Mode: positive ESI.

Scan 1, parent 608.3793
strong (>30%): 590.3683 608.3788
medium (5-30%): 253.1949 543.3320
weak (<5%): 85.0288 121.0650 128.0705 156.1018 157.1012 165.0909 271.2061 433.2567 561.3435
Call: C33H54NO9+; most likely C33H53NO9 as [M+H]+. No structure assigned. Likely class: Steroids and steroid derivatives. Confidence 0.93. RT = 6.7 min.
Chance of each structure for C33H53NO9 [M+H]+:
0.14 CC1C2C(CC3C4CC=C5CC(OC6OC(CO)C(O)C(O)C6O)CCC5(C)C4CCC32C)OC12NCC(CO)CC2O (in silico)
0.03 CC1C2NCC(CO)CC2(O)OC2CC3C4CC=C5CC(OC6OC(CO)C(O)C(O)C6O)CCC5(C)C4CCC3(C)C21 (in silico)
0.83 something else

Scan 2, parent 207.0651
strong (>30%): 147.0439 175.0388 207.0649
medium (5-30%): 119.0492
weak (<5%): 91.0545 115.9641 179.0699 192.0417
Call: Fragment formulas: 175.0388 C10H7O3+, 147.0439 C9H7O2+, 119.0492 C8H7O+, 91.0545 C7H7+. Level 2: Sinapic acid | C11H12O5 | [M+H-H2O]+ | COc1cc(C=CC(=O)O)cc(OC)c1O Regioisomers cannot be ruled out by MS2. (Phenylpropanoids and polyketides / Cinnamic acids and derivatives). RT = 8.1 min

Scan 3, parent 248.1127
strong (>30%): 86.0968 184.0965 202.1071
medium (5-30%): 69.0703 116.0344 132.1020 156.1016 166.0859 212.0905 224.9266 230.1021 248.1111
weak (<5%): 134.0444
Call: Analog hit: 2-(3-carboxypropanoylamino)-3-methylpentanoic acid | CCC(C)C(NC(=O)CCC(=O)O)C(=O)O | [M+H]+ | delta +15.9949 | +O. Likely C10H17NO6, observed as [M+H]+. Reads as an extra oxygen (hydroxylated or oxidized form). The link is tentative. RT = 5.6 min

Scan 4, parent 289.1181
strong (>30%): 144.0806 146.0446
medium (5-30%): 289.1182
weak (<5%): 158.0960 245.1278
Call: Peaks explained: 146.0446 C5H8NO4+, 144.0806 C10H10N+. C15H17N2O4+; most likely C15H16N2O4 as [M+H]+. No structure assigned. Likely class: Indoles and derivatives. Confidence 0.99. RT = 5.2 min.
Chance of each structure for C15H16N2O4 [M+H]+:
0.08 O=C(O)CC(C(=O)O)N1CCc2c([nH]c3ccccc23)C1 (in silico)
0.07 O=C(O)CCN1Cc2[nH]c3ccccc3c2CC1C(=O)O (in silico)
0.85 something else

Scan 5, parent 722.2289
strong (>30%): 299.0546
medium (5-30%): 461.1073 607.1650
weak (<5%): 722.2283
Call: Ion formula C33H40NO17+; adduct and structure open. Likely class: Flavonoids. Confidence 0.99. RT = 5.4 min

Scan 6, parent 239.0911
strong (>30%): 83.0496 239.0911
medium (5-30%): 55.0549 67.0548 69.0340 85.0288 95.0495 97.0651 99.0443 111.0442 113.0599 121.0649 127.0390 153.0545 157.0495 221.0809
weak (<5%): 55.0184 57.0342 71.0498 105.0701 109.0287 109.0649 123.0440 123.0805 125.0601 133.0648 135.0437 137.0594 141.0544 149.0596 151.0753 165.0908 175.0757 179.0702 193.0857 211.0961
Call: Peaks explained: 153.0545 C8H9O3+, 83.0496 C5H7O+. Ion formula C12H15O5+; adduct and structure open. Confidence 0.96. RT = 8.4 min

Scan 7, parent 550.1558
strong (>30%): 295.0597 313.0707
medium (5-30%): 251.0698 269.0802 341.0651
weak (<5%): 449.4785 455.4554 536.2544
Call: Ion formula C25H28NO13+; adduct and structure open. Another ion of the same compound would help confirm this. Confidence 0.91. RT = 6.0 min

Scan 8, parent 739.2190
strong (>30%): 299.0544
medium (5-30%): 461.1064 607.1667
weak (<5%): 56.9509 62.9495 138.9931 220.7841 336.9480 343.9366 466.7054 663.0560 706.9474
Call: No confident match or formula. RT = 4.8 min

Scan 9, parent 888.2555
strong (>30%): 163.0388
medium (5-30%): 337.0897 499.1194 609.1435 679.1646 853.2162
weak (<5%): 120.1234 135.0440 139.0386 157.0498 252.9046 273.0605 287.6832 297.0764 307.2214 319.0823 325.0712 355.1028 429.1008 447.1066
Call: Peaks explained: 609.1435 C27H29O16+, 163.0388 C9H7O3+. C41H46NO21+; most likely C41H42O21 as [M+NH4]+. No structure assigned. Confidence 0.94. RT = 6.5 min

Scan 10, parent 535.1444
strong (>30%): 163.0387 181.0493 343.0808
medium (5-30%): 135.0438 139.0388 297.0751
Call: C25H27O13+; most likely C25H26O13 as [M+H]+. No structure assigned. Likely class: Organooxygen compounds. Confidence 0.93. RT = 6.5 min

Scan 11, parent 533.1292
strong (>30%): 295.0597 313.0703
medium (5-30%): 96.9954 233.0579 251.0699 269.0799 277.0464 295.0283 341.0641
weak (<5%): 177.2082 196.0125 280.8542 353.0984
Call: C25H25O13+; most likely C25H24O13 as [M+H]+. No structure assigned. Confidence 0.90. RT = 6.0 min

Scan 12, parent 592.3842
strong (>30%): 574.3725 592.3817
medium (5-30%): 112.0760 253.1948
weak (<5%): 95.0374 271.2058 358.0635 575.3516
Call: Main product ions: 574.3725 C33H52NO7+, 253.1948 C19H25+. C33H54NO8+; most likely C33H53NO8 as [M+H]+. No structure assigned. Likely class: Steroids and steroid derivatives. Confidence 0.94. RT = 6.6 min.
Chance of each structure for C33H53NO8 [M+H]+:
0.11 CC1CNC2(OC3CC4C5CC=C6CC(OC7OC(CO)C(O)C(O)C7O)CCC6(C)C5CCC4(C)C3C2C)C(O)C1 (in silico)
0.89 something else

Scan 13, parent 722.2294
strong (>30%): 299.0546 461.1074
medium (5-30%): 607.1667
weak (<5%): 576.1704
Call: Ion formula C33H40NO17+; adduct and structure open. Likely class: Flavonoids. Confidence 0.99. RT = 5.1 min

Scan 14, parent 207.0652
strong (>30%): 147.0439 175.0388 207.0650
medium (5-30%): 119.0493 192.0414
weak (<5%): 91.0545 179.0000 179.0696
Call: The precursor loses CH4O (methanol) to 175.0388. Characteristic ions: 147.0439 coumaroyl acylium. Putatively Sinapic acid (C11H12O5, [M+H-H2O]+): COc1cc(C=CC(=O)O)cc(OC)c1O. Class: Phenylpropanoids and polyketides > Cinnamic acids and derivatives. RT = 7.6 min

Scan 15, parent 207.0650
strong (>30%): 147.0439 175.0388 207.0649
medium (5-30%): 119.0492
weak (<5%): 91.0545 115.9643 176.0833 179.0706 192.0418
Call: Main product ions: 175.0388 C10H7O3+, 147.0439 C9H7O2+, 119.0492 C8H7O+. Ion formula C11H11O4+; adduct and structure open. Likely class: Cinnamic acids and derivatives. Confidence 1.00. RT = 8.3 min

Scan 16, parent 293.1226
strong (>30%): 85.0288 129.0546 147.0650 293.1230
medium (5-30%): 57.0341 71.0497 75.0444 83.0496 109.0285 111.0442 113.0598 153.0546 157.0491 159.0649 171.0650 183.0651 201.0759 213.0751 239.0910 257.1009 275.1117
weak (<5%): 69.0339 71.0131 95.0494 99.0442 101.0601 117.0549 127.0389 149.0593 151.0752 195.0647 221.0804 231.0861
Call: Assigned ions: 153.0546 C8H9O3+, 147.0650 C6H11O4+, 129.0546 C6H9O3+, 111.0442 C6H7O2+, 85.0288 C4H5O2+, 71.0497 C4H7O+. Ion formula C12H21O8+; adduct and structure open. Confidence 1.00. RT = 8.2 min

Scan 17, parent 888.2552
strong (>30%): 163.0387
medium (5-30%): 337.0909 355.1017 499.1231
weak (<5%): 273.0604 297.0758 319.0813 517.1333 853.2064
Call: C41H46NO21+; most likely C41H42O21 as [M+NH4]+. No structure assigned. Confidence 0.95. RT = 6.2 min

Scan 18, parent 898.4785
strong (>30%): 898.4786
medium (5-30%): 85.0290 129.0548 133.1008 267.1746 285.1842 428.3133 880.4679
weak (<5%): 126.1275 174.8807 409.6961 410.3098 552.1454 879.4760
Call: Fragment formulas: 880.4679 C45H70NO16+, 285.1842 C19H25O2+, 267.1746 C19H23O+, 85.0290 C4H5O2+. C45H72NO17+; most likely C45H71NO17 as [M+H]+. No structure assigned. Likely class: Steroids and steroid derivatives. Confidence 0.95. RT = 7.3 min.
Chance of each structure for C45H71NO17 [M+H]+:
0.15 CC1CCC2(NC1)OC1CC3C4C(=O)C=C5CC(OC6OC(CO)C(O)C(OC7OC(CO)C(O)C(O)C7O)C6OC6OC(C)C(O)C(O)C6O)CCC5(C)C4CCC3(C)C1C2C (in silico)
0.85 something else

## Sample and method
Organism: Solanum
MS platform: Q Exactive Plus
Preparation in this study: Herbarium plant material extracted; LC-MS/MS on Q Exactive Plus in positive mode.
Study design: Herbarium leaf specimens from 15 Solanum species were profiled by untargeted LC-MS/MS. The design is a survey of species chemistry, with no treatment groups.
Run details: method: positive mode, Q Exactive Plus; material: herbarium plant specimen
Dataset: RFA Herbarium Solanum samples 2018
